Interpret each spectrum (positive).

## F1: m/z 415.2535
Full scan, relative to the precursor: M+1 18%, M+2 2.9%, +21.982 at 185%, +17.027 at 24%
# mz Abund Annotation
117.091 3
133.086 100 C6H13O3+
134.089 11
177.112 22 C8H17O4+
327.198 3
415.255 8 C18H39O10+ precursor
-> Level 3: C18H38O10 | [M+H]+ | Nonaethylene glycol or isomer | OCCOCCOCCOCCOCCOCCOCCOCCOCCO. Retention time: 140 s. Energy setting: 15.

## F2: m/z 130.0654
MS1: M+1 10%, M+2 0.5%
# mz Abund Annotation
101.038 1
102.035 1 C7H4N+ loss of C2H4
102.047 4
103.054 20 C8H7+ loss of HCN
104.058 2
106.076 2
117.058 2
117.067 2
128.050 14
130.065 100 C9H8N+ precursor
-> Ion formula C9H8N+; adduct and structure open. (p = 0.98). Retention time: 260 s. Energy setting: 15.

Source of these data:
Mass spectrometer: Waters SYNAPT G2-S
